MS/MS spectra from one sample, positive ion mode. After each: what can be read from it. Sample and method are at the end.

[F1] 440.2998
Mz 67.0542 Int 15 [C5H7+]
Mz 70.0650 Int 13
Mz 81.0697 Int 19 [C6H9+]
Mz 93.0698 Int 22 [C7H9+]
Mz 95.0855 Int 25 [C7H11+]
Mz 105.0698 Int 18 [C8H9+]
Mz 107.0855 Int 18 [C8H11+]
Mz 143.0856 Int 20 [C11H11+]
Mz 171.1163 Int 16 [C13H15+]
Mz 177.0544 Int 17 [C10H9O3+]
Mz 197.1317 Int 17 [C15H17+]
Mz 287.1635 Int 14
Mz 323.2365 Int 16 [C23H31O+ (loss of CH11NO5)]
Mz 351.2317 Int 28 [C24H31O2+ (loss of H11NO4)]
Mz 369.2424 Int 100 [C24H33O3+ (loss of H9NO3)]
Mz 387.2525 Int 72 [C24H35O4+ (loss of 2 H2O + NH3)]
Mz 405.2632 Int 32 [C24H37O5+ (loss of H2O + NH3)]
Mz 440.3039 Int 22 [precursor]
Assignment: Ion C24H42NO6+, likely [M+NH4]+ of C24H38O6; structure open. It comes off at 304 s.
Structure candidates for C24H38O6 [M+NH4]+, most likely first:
CC(CCC(=O)O)C1CCC2C3C(O)CC4CC(O)CCC4(C)C3C(=O)C(O)C12C, p=0.10
CC(CCC(=O)O)C1CCC2C3C(O)CC4CC(O)CCC4(C)C3CC(=O)OC12C, p=0.04
CC(CCC(=O)O)C1CCC2C3C(=O)C(O)C4CC(O)CCC4(C)C3CC(O)C12C, p=0.04
something else, p=0.82

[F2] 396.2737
Mz 55.0545 Int 3
Mz 62.0601 Int 8 [C2H8NO+]
Mz 67.0543 Int 4
Mz 79.0541 Int 4
Mz 81.0698 Int 8 [C6H9+]
Mz 93.0696 Int 3
Mz 95.0857 Int 3
Mz 105.0694 Int 2
Mz 109.0647 Int 6 [C7H9O+]
Mz 137.0596 Int 100 [C8H9O2+]
Mz 147.0803 Int 4
Mz 161.0965 Int 2
Mz 163.0751 Int 36 [C10H11O2+]
Mz 177.0909 Int 15 [C11H13O2+]
Mz 289.2155 Int 5 [C19H29O2+ (loss of C3H9NO3)]
Mz 299.2023 Int 2
Mz 317.2104 Int 41 [C20H29O3+ (loss of C2H9NO2)]
Mz 335.2211 Int 38 [C20H31O4+ (loss of C2H7NO)]
Assignment: Ion formula C22H38NO5+; adduct and structure open. It comes off at 308 s.

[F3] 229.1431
Mz 67.0542 Int 20 [C5H7+ (loss of C7H14O4)]
Mz 69.0698 Int 9 [C5H9+ (loss of C7H12O4)]
Mz 79.0541 Int 10 [C6H7+ (loss of C6H14O4)]
Mz 81.0698 Int 48 [C6H9+ (loss of C6H12O4)]
Mz 93.0697 Int 10 [C7H9+ (loss of C5H12O4)]
Mz 97.0647 Int 9 [C6H9O+ (loss of C6H12O3)]
Mz 105.0698 Int 26 [C8H9+ (loss of C4H12O4)]
Mz 107.0854 Int 9 [C8H11+ (loss of C4H10O4)]
Mz 109.0646 Int 9 [C7H9O+ (loss of C5H12O3)]
Mz 119.0854 Int 27 [C9H11+ (loss of C3H10O4)]
Mz 121.1011 Int 15 [C9H13+ (loss of C3H8O4)]
Mz 123.1167 Int 24 [C9H15+ (loss of C3H6O4)]
Mz 133.1012 Int 10 [C10H13+ (loss of C2H8O4)]
Mz 147.1167 Int 74 [C11H15+ (loss of CH6O4)]
Mz 157.1011 Int 18 [C12H13+ (loss of H8O4)]
Mz 165.1272 Int 37 [C11H17O+ (loss of CH2O2 + H2O)]
Mz 175.1116 Int 24 [C12H15O+ (loss of 3 H2O)]
Mz 229.1427 Int 100 [precursor]
Assignment: FA 12:2;O2, C12H20O4, [M+H]+ (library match). (fatty acid). It comes off at 309 s.

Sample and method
Species: Mus musculus
MS platform: Q Exactive
Material: feces
Extract: 70% methanol
Genotype: heterozygous Baat knockout
Study: BAAT knockout mouse metabolome
